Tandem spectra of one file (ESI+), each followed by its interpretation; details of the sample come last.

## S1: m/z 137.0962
1. (55.9458 28)
2. (67.0548 157) (C5H7+)
3. (69.0338 68) (C4H5O+)
4. (70.9419 20)
5. (71.0494 95) (C4H7O+)
6. (79.0545 226) (C6H7+)
7. (81.0335 34) (C5H5O+)
8. (81.0700 64) (C6H9+)
9. (86.1113 15)
10. (91.0542 120) (C7H7+)
11. (93.0700 116) (C7H9+)
12. (95.0493 84) (C6H7O+)
13. (95.0857 108) (C7H11+)
14. (96.0445 177)
15. (109.0648 105) (C7H9O+)
16. (109.1014 83) (C8H13+)
17. (112.9677 18)
18. (119.0856 123) (C9H11+)
19. (120.0524 17)
20. (137.0962 1000) (C9H13O+ (precursor))
Call: Ion formula C9H13O+; adduct and structure open. Estimated probability 0.99. Eluted at 4.2 min.

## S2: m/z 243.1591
1. (55.0548 94) (C4H7+)
2. (56.9527 54)
3. (57.0341 80) (C3H5O+)
4. (67.0546 341) (C5H7+)
5. (81.0701 1000) (C6H9+)
6. (85.0650 243) (C5H9O+)
7. (97.1022 69) (C7H13+)
8. (123.1171 278) (C9H15+)
9. (133.1011 301) (C10H13+)
10. (149.0127 134)
11. (152.0589 82)
12. (187.1335 118) (C10H19O3+)
13. (220.9064 348)
14. (222.1195 80)
15. (233.9001 96)
16. (243.1596 375) (C13H23O4+ (precursor))
Call: Ion formula C13H23O4+; adduct and structure open. Estimated probability 1.00. Eluted at 4.2 min.
Chance of each structure for C13H22O4 [M+H]+: O=C(CCCCCCCC1CO1)OCC1CO1 (in silico): 0.08; something else: 0.92

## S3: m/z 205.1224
1. (56.9654 69)
2. (59.9702 41)
3. (63.9252 40)
4. (79.0545 65) (C6H7+)
5. (81.0700 80) (C6H9+)
6. (93.0700 204) (C7H9+)
7. (105.0706 83) (C8H9+)
8. (109.0642 56) (C7H9O+)
9. (113.9636 356)
10. (117.0698 126) (C9H9+)
11. (121.0649 117) (C8H9O+)
12. (131.0855 102) (C10H11+)
13. (131.9746 111)
14. (133.0656 64) (C9H9O+)
15. (135.0442 56) (C8H7O2+)
16. (135.1170 76) (C10H15+)
17. (140.9843 65)
18. (143.0856 70) (C11H11+)
19. (145.0653 91) (C10H9O+)
20. (145.1015 753) (C11H13+)
21. (147.0806 383) (C10H11O+)
22. (159.1160 152)
23. (163.0756 61) (C10H11O2+)
24. (163.1120 1000) (C11H15O+)
25. (169.1015 67) (C13H13+)
26. (187.1123 419) (C13H15O+)
27. (187.1264 53)
28. (187.1479 68)
29. (205.1222 896) (C13H17O2+ (precursor))
Call: Ion formula C13H17O2+; adduct and structure open. Estimated probability 0.99. Eluted at 4.3 min.

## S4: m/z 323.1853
1. (57.0341 370) (C3H5O+)
2. (67.0546 700) (C5H7+)
3. (71.0131 600) (C3H3O2+)
4. (79.0544 470) (C6H7+)
5. (81.0701 1000) (C6H9+)
6. (91.0542 367) (C7H7+)
7. (93.0699 919) (C7H9+)
8. (95.0493 321) (C6H7O+)
9. (95.0856 652) (C7H11+)
10. (97.0648 218) (C6H9O+)
11. (105.0701 413) (C8H9+)
12. (107.0492 838) (C7H7O+)
13. (107.0855 352) (C8H11+)
14. (109.0649 248) (C7H9O+)
15. (109.1012 260) (C8H13+)
16. (111.0806 265) (C7H11O+)
17. (117.0699 258) (C9H9+)
18. (119.0856 357) (C9H11+)
19. (121.0646 206) (C8H9O+)
20. (121.1012 242) (C9H13+)
21. (123.0440 382) (C7H7O2+)
22. (123.0807 266) (C8H11O+)
23. (131.0857 252) (C10H11+)
24. (133.1014 360) (C10H13+)
25. (135.1169 613) (C10H15+)
26. (143.0855 241) (C11H11+)
27. (145.0649 208) (C10H9O+)
28. (145.1012 223) (C11H13+)
29. (149.1325 472) (C11H17+)
30. (159.1168 531) (C12H15+)
31. (169.1012 215) (C13H13+)
32. (177.1272 463) (C12H17O+)
33. (185.1320 392) (C14H17+)
34. (187.1118 537) (C13H15O+)
35. (205.1228 230) (C13H17O2+)
36. (323.1856 600) (C18H27O5+ (precursor))
Call: Ion formula C18H27O5+; adduct and structure open. Estimated probability 0.99. Eluted at 4.4 min.

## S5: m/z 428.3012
1. (60.0450 121) (C2H6NO+)
2. (71.0859 126) (C5H11+)
3. (93.0698 124) (C7H9+)
4. (147.1167 154) (C11H15+)
5. (259.2056 514)
6. (276.2318 503) (C18H30NO+)
7. (277.2161 180) (C18H29O2+)
8. (294.2421 153) (C18H32NO2+)
9. (350.2705 183) (C21H36NO3+)
10. (368.2793 1000) (C21H38NO4+)
11. (410.2913 618) (C23H40NO5+)
Call: Ion formula C23H42NO6+; adduct and structure open. Estimated probability 0.99. Eluted at 4.4 min.

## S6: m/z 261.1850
1. (55.0548 58) (C4H7+)
2. (64.0830 37)
3. (67.0546 190) (C5H7+)
4. (79.0544 82) (C6H7+)
5. (81.0700 102) (C6H9+)
6. (83.0857 40) (C6H11+)
7. (84.9598 60)
8. (91.0544 89) (C7H7+)
9. (93.0701 71) (C7H9+)
10. (95.0857 49) (C7H11+)
11. (97.0650 46) (C6H9O+)
12. (102.0552 63)
13. (105.0699 194) (C8H9+)
14. (107.0855 239) (C8H11+)
15. (109.1010 55) (C8H13+)
16. (119.0856 220) (C9H11+)
17. (123.0806 180) (C8H11O+)
18. (125.0964 97) (C8H13O+)
19. (131.0857 79) (C10H11+)
20. (133.1013 231) (C10H13+)
21. (137.0959 69) (C9H13O+)
22. (141.0688 46)
23. (145.1017 101) (C11H13+)
24. (147.1174 62) (C11H15+)
25. (149.0962 250) (C10H13O+)
26. (151.0760 51) (C9H11O2+)
27. (151.1123 72) (C10H15O+)
28. (159.1169 109) (C12H15+)
29. (183.1170 78) (C14H15+)
30. (215.1801 53) (C16H23+)
31. (225.1640 243) (C17H21+)
32. (237.9076 193)
33. (243.1749 190) (C17H23O+)
34. (261.1845 1000) (C17H25O2+ (precursor))
Call: Ion formula C17H25O2+; adduct and structure open. Estimated probability 0.99. Eluted at 4.4 min.

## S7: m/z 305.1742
1. (57.0339 223) (C3H5O+)
2. (67.0545 198) (C5H7+)
3. (71.0494 99) (C4H7O+)
4. (79.0545 365) (C6H7+)
5. (81.0704 369) (C6H9+)
6. (83.0490 65) (C5H7O+)
7. (91.0543 607) (C7H7+)
8. (93.0698 403) (C7H9+)
9. (95.0492 454) (C6H7O+)
10. (95.0855 72) (C7H11+)
11. (97.0648 375) (C6H9O+)
12. (105.0699 513) (C8H9+)
13. (107.0491 249) (C7H7O+)
14. (107.0854 101) (C8H11+)
15. (109.0648 282) (C7H9O+)
16. (117.0699 436) (C9H9+)
17. (119.0856 347) (C9H11+)
18. (121.0648 1000) (C8H9O+)
19. (123.0444 67) (C7H7O2+)
20. (123.0804 83) (C8H11O+)
21. (129.0697 549) (C10H9+)
22. (131.0856 523) (C10H11+)
23. (133.0650 95) (C9H9O+)
24. (133.1010 87) (C10H13+)
25. (135.0806 104) (C9H11O+)
26. (143.0860 438) (C11H11+)
27. (145.1010 325) (C11H13+)
28. (147.0808 335) (C10H11O+)
29. (147.1172 77) (C11H15+)
30. (155.0857 212) (C12H11+)
31. (169.1013 66) (C13H13+)
32. (171.1171 582) (C13H15+)
33. (173.0964 248) (C12H13O+)
34. (189.1272 432) (C13H17O+)
35. (287.1637 71) (C18H23O3+)
36. (305.1739 528) (C18H25O4+ (precursor))
Call: Ion formula C18H25O4+; adduct and structure open. Estimated probability 0.95. Eluted at 4.4 min.

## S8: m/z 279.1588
1. (67.0547 179) (C5H7+)
2. (69.0704 23) (C5H9+)
3. (79.0546 87) (C6H7+)
4. (81.0336 134) (C5H5O+)
5. (81.0701 212) (C6H9+)
6. (83.0492 28) (C5H7O+)
7. (83.0860 18) (C6H11+)
8. (91.0544 75) (C7H7+)
9. (93.0701 189) (C7H9+)
10. (95.0491 30) (C6H7O+)
11. (95.0855 144) (C7H11+)
12. (97.0649 19) (C6H9O+)
13. (105.0700 27) (C8H9+)
14. (107.0494 181) (C7H7O+)
15. (107.0859 33) (C8H11+)
16. (109.0651 28) (C7H9O+)
17. (117.0699 36) (C9H9+)
18. (121.0650 30) (C8H9O+)
19. (121.1015 23) (C9H13+)
20. (123.0805 88) (C8H11O+)
21. (131.0856 30) (C10H11+)
22. (133.1013 30) (C10H13+)
23. (135.1169 116) (C10H15+)
24. (145.0650 72) (C10H9O+)
25. (145.1005 18) (C11H13+)
26. (149.0968 21) (C10H13O+)
27. (149.1325 97) (C11H17+)
28. (159.1171 127) (C12H15+)
29. (169.1017 63) (C13H13+)
30. (177.1274 118) (C12H17O+)
31. (187.1118 92) (C13H15O+)
32. (195.1379 28) (C12H19O2+)
33. (205.1217 20) (C13H17O2+)
34. (223.1327 24) (C13H19O3+)
35. (241.1443 19) (C13H21O4+)
36. (279.1589 1000) (C16H23O4+ (precursor))
Call: Ion formula C16H23O4+; adduct and structure open. Estimated probability 0.98. Eluted at 4.5 min.

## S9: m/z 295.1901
1. (55.0548 133) (C4H7+)
2. (57.0341 261) (C3H5O+)
3. (67.0547 331) (C5H7+)
4. (69.0703 201) (C5H9+)
5. (71.0495 176) (C4H7O+)
6. (79.0545 356) (C6H7+)
7. (81.0702 563) (C6H9+)
8. (83.0494 128) (C5H7O+)
9. (83.0858 217) (C6H11+)
10. (91.0544 477) (C7H7+)
11. (93.0700 672) (C7H9+)
12. (95.0493 896) (C6H7O+)
13. (95.0857 448) (C7H11+)
14. (97.0649 350) (C6H9O+)
15. (105.0700 517) (C8H9+)
16. (107.0492 531) (C7H7O+)
17. (107.0857 409) (C8H11+)
18. (109.1014 183) (C8H13+)
19. (111.0443 188) (C6H7O2+)
20. (117.0700 207) (C9H9+)
21. (119.0856 380) (C9H11+)
22. (129.0700 178) (C10H9+)
23. (133.0650 295) (C9H9O+)
24. (133.1012 289) (C10H13+)
25. (135.1170 152) (C10H15+)
26. (143.0856 268) (C11H11+)
27. (145.1013 202) (C11H13+)
28. (159.1170 158) (C12H15+)
29. (161.1327 386) (C12H17+)
30. (163.1120 314) (C11H15O+)
31. (175.1486 150) (C13H19+)
32. (179.1432 1000) (C12H19O+)
33. (185.1329 312) (C14H17+)
34. (203.1431 215) (C14H19O+)
35. (221.1540 919) (C14H21O2+)
36. (295.1907 490) (C17H27O4+ (precursor))
Call: Ion formula C17H27O4+; adduct and structure open. Estimated probability 0.98. Eluted at 4.5 min.

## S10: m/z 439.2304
1. (79.0153 18)
2. (96.0183 279)
3. (97.0262 193) (C3H6NaO2+)
4. (109.0648 47) (C7H9O+)
5. (113.0208 45) (C3H6NaO3+)
6. (147.0419 39)
7. (149.0573 49) (C7H10NaO2+)
8. (156.0393 85)
9. (169.0472 337) (C6H10NaO4+)
10. (188.0292 128)
11. (197.0777 16)
12. (205.0836 64) (C10H14NaO3+)
13. (211.0947 26)
14. (225.1093 107) (C10H18NaO4+)
15. (237.1095 20)
16. (239.1241 17)
17. (255.1203 25)
18. (269.1359 646) (C12H22NaO5+)
19. (270.1396 26)
20. (279.1568 77) (C14H24NaO4+)
21. (281.1362 114) (C13H22NaO5+)
22. (295.1513 1000) (C14H24NaO5+)
23. (296.1542 69)
24. (297.1308 105) (C13H22NaO6+)
25. (321.1311 26)
26. (322.1366 17)
27. (325.1616 20)
28. (335.1798 16)
29. (337.1619 125) (C16H26NaO6+)
30. (363.1776 53) (C18H28NaO6+)
31. (364.1863 25)
32. (367.1718 19)
33. (393.1874 128) (C19H30NaO7+)
34. (405.2249 46)
35. (421.2175 42)
36. (439.2298 582) (C21H36NaO8+ (precursor))
Call: Ion C21H36NaO8+, likely [M+Na]+ of C21H36O8; structure open. Estimated probability 0.90. Eluted at 4.6 min.

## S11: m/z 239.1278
1. (55.0184 32) (C3H3O+)
2. (59.0460 28)
3. (59.0495 25) (C3H7O+)
4. (67.0546 153) (C5H7+)
5. (81.0703 35) (C6H9+)
6. (91.0544 138) (C7H7+)
7. (93.0700 190) (C7H9+)
8. (95.0857 238) (C7H11+)
9. (95.0955 36)
10. (109.1013 278) (C8H13+)
11. (119.0857 323) (C9H11+)
12. (123.1123 32)
13. (136.8851 36)
14. (137.0962 446) (C9H13O+)
15. (147.0802 44) (C10H11O+)
16. (155.1073 61) (C9H15O2+)
17. (157.1572 31)
18. (174.9002 39)
19. (178.1231 63)
20. (192.9116 63)
21. (210.9218 127)
22. (239.1277 1000) (C13H19O4+ (precursor))
Call: Ion formula C13H19O4+; adduct and structure open. Estimated probability 0.98. Eluted at 4.7 min.

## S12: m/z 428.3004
1. (65.0511 79)
2. (67.0547 92) (C5H7+)
3. (71.0860 127) (C5H11+)
4. (81.0704 140) (C6H9+)
5. (93.0700 127) (C7H9+)
6. (95.0859 202) (C7H11+)
7. (99.0810 142) (C6H11O+)
8. (107.0861 114) (C8H11+)
9. (125.0967 105) (C8H13O+)
10. (125.9964 88)
11. (147.1172 94) (C11H15+)
12. (151.1141 97)
13. (169.9075 100)
14. (240.9558 96)
15. (259.2064 470)
16. (276.2320 810) (C18H30NO+)
17. (277.2173 387) (C18H29O2+)
18. (294.2423 164) (C18H32NO2+)
19. (318.2439 518) (C20H32NO2+)
20. (368.2800 1000) (C21H38NO4+)
21. (392.2825 127)
22. (410.2909 906) (C23H40NO5+)
Call: Ion C23H42NO6+, likely [M+H]+ of C23H41NO6; structure open. Estimated probability 0.70. Eluted at 4.9 min.

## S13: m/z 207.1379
1. (55.0548 26)
2. (67.0546 113) (C5H7+)
3. (69.0702 37)
4. (79.0545 224) (C6H7+)
5. (81.0702 137) (C6H9+)
6. (84.9600 210)
7. (91.0543 218) (C7H7+)
8. (93.0700 789) (C7H9+)
9. (95.0493 37)
10. (95.0856 61) (C7H11+)
11. (105.0699 211) (C8H9+)
12. (107.0858 112) (C8H11+)
13. (109.0649 25)
14. (115.9642 989)
15. (116.9720 32)
16. (117.0703 29)
17. (119.0855 137) (C9H11+)
18. (121.0648 22)
19. (123.0806 26)
20. (125.9858 26)
21. (129.0696 71) (C10H9+)
22. (133.0646 23)
23. (133.1012 90) (C10H13+)
24. (133.9748 286)
25. (143.0858 70) (C11H11+)
26. (145.1008 119) (C11H13+)
27. (147.0804 37)
28. (147.1170 1000) (C11H15+)
29. (148.1201 23)
30. (161.0965 64) (C11H13O+)
31. (161.1328 150) (C12H17+)
32. (165.9913 68)
33. (171.1170 322) (C13H15+)
34. (184.0016 90)
35. (189.1273 261) (C13H17O+)
36. (207.1378 329) (C13H19O2+ (precursor))
Call: Ion formula C13H19O2+; adduct and structure open. Estimated probability 1.00. Eluted at 4.9 min.

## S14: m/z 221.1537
1. (55.0548 36) (C4H7+)
2. (67.0547 61) (C5H7+)
3. (69.0702 53) (C5H9+)
4. (79.0545 147) (C6H7+)
5. (81.0702 169) (C6H9+)
6. (83.0858 37) (C6H11+)
7. (91.0543 84) (C7H7+)
8. (93.0700 318) (C7H9+)
9. (95.0492 265) (C6H7O+)
10. (95.0856 124) (C7H11+)
11. (105.0700 161) (C8H9+)
12. (107.0492 48) (C7H7O+)
13. (107.0856 357) (C8H11+)
14. (109.0650 74) (C7H9O+)
15. (111.0443 63) (C6H7O2+)
16. (117.0698 46) (C9H9+)
17. (119.0856 168) (C9H11+)
18. (121.0648 60) (C8H9O+)
19. (121.1013 80) (C9H13+)
20. (129.0698 37)
21. (131.0857 46) (C10H11+)
22. (133.1013 84) (C10H13+)
23. (138.9588 40)
24. (143.0857 66) (C11H11+)
25. (145.1010 49) (C11H13+)
26. (156.9698 92)
27. (159.1172 72) (C12H15+)
28. (161.0960 42) (C11H13O+)
29. (161.1325 300) (C12H17+)
30. (163.1124 49) (C11H15O+)
31. (175.1115 56) (C12H15O+)
32. (175.1483 65) (C13H19+)
33. (179.1432 71) (C12H19O+)
34. (185.1326 141) (C14H17+)
35. (203.1431 175) (C14H19O+)
36. (221.1538 1000) (C14H21O2+ (precursor))
Call: Ion formula C14H21O2+; adduct and structure open. Estimated probability 1.00. Eluted at 5.0 min.

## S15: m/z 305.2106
1. (69.0704 80) (C5H9+)
2. (79.0545 190) (C6H7+)
3. (81.0703 101) (C6H9+)
4. (91.0542 111) (C7H7+)
5. (93.0701 193) (C7H9+)
6. (95.0855 103) (C7H11+)
7. (105.0703 115) (C8H9+)
8. (107.0856 293) (C8H11+)
9. (109.0646 70) (C7H9O+)
10. (109.1015 81) (C8H13+)
11. (117.0702 82) (C9H9+)
12. (119.0858 276) (C9H11+)
13. (121.1013 95) (C9H13+)
14. (123.0808 185) (C8H11O+)
15. (131.0856 251) (C10H11+)
16. (133.1014 214) (C10H13+)
17. (135.0806 95) (C9H11O+)
18. (135.1167 84) (C10H15+)
19. (145.1013 300) (C11H13+)
20. (147.0804 217) (C10H11O+)
21. (147.1171 109) (C11H15+)
22. (149.0970 91) (C10H13O+)
23. (157.1015 99) (C12H13+)
24. (159.1169 81) (C12H15+)
25. (161.0965 203) (C11H13O+)
26. (161.1329 78) (C12H17+)
27. (163.1121 227) (C11H15O+)
28. (171.1171 85) (C13H15+)
29. (175.1121 109) (C12H15O+)
30. (203.1435 80) (C14H19O+)
31. (227.1799 90) (C17H23+)
32. (245.1897 184) (C17H25O+)
33. (255.1751 220) (C18H23O+)
34. (273.1846 1000) (C18H25O2+)
35. (287.2013 90) (C19H27O2+)
36. (305.2111 750) (C19H29O3+ (precursor))
Call: Ion formula C19H29O3+; adduct and structure open. Estimated probability 1.00. Eluted at 5.0 min.

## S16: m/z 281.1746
1. (55.0548 104) (C4H7+)
2. (57.0340 267) (C3H5O+)
3. (67.0547 497) (C5H7+)
4. (69.0704 114) (C5H9+)
5. (79.0545 983) (C6H7+)
6. (81.0337 274) (C5H5O+)
7. (81.0701 573) (C6H9+)
8. (83.0494 98) (C5H7O+)
9. (91.0543 571) (C7H7+)
10. (93.0700 1000) (C7H9+)
11. (95.0492 312) (C6H7O+)
12. (95.0858 509) (C7H11+)
13. (97.0648 105) (C6H9O+)
14. (105.0700 574) (C8H9+)
15. (107.0492 87) (C7H7O+)
16. (107.0858 321) (C8H11+)
17. (109.1017 106) (C8H13+)
18. (119.0855 449) (C9H11+)
19. (121.0649 117) (C8H9O+)
20. (121.1012 121) (C9H13+)
21. (129.0699 276) (C10H9+)
22. (133.1011 269) (C10H13+)
23. (143.0859 225) (C11H11+)
24. (145.1012 225) (C11H13+)
25. (147.0805 106) (C10H11O+)
26. (147.1169 501) (C11H15+)
27. (161.0957 210) (C11H13O+)
28. (161.1330 248) (C12H17+)
29. (171.1173 425) (C13H15+)
30. (185.1330 109) (C14H17+)
31. (203.1435 665) (C14H19O+)
32. (213.1271 127) (C15H17O+)
33. (221.1540 605) (C14H21O2+)
34. (231.1364 99)
35. (249.1489 633) (C15H21O3+)
36. (281.1736 451) (C16H25O4+ (precursor))
Call: Ion formula C16H25O4+; adduct and structure open. Estimated probability 1.00. Eluted at 5.0 min.

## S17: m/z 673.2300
1. (80.0417 19)
2. (86.0965 29)
3. (90.9573 19)
4. (96.0446 33) (C5H6NO+)
5. (121.0284 36) (C7H5O2+)
6. (126.0552 87) (C6H8NO2+)
7. (138.0551 1000) (C7H8NO2+)
8. (144.0658 51) (C6H10NO3+)
9. (167.0338 47) (C8H7O4+)
10. (168.0657 378) (C8H10NO3+)
11. (179.0337 26) (C9H7O4+)
12. (186.0758 114) (C8H12NO4+)
13. (197.0448 46) (C9H9O5+)
14. (200.0563 20)
15. (204.0869 318) (C8H14NO5+)
16. (215.0563 25)
17. (290.0887 145)
18. (308.0959 30)
19. (366.1397 104) (C14H24NO10+)
Call: Level 3: related to the [M+H-H2O]+ ion of 6'-SLN, CC(=O)NC1C(O)OC(CO)C(OC2OC(COC3(C(=O)O)CC(O)C(NC(C)=O)C(C(O)C(O)CO)O3)C(O)C(O)C2O)C1O, with +O (+15.9949 Da). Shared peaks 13, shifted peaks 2. Ion formula C25H41N2O19+. Most simply an extra oxygen (hydroxylated or oxidized form), position undetermined. Eluted at 5.0 min.

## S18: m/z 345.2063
1. (55.0548 70) (C4H7+)
2. (57.0341 138) (C3H5O+)
3. (67.0547 422) (C5H7+)
4. (71.0496 266) (C4H7O+)
5. (79.0545 506) (C6H7+)
6. (81.0702 341) (C6H9+)
7. (83.0495 96) (C5H7O+)
8. (91.0543 1000) (C7H7+)
9. (93.0699 452) (C7H9+)
10. (95.0493 594) (C6H7O+)
11. (95.0855 122) (C7H11+)
12. (97.0649 433) (C6H9O+)
13. (105.0698 657) (C8H9+)
14. (107.0857 121) (C8H11+)
15. (117.0700 654) (C9H9+)
16. (119.0856 671) (C9H11+)
17. (121.0647 140) (C8H9O+)
18. (128.0618 88)
19. (129.0699 361) (C10H9+)
20. (131.0855 541) (C10H11+)
21. (133.0647 127) (C9H9O+)
22. (133.1013 142) (C10H13+)
23. (135.0805 143) (C9H11O+)
24. (141.0699 299) (C11H9+)
25. (143.0857 539) (C11H11+)
26. (145.1015 436) (C11H13+)
27. (147.0806 147) (C10H11O+)
28. (149.0957 93) (C10H13O+)
29. (155.0845 75)
30. (159.1170 112) (C12H15+)
31. (161.0962 156) (C11H13O+)
32. (163.1117 88) (C11H15O+)
33. (169.1012 365) (C13H13+)
34. (171.1171 101) (C13H15+)
35. (183.1171 105) (C14H15+)
36. (345.2063 136) (C21H29O4+ (precursor))
Call: Ion formula C21H29O4+; adduct and structure open. Estimated probability 0.99. Eluted at 5.1 min.

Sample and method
Organism: Mus musculus
Mass spectrometer: Q Exactive
Preparation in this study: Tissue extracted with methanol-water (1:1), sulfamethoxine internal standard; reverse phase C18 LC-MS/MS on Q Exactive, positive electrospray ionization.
Material: uterus
Sex: female
Method: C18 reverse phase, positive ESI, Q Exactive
Extract: methanol-water (1:1)
Project: ABX 3D Mouse Plates 17-21
Keywords: Antibiotics, mouse models
Accession: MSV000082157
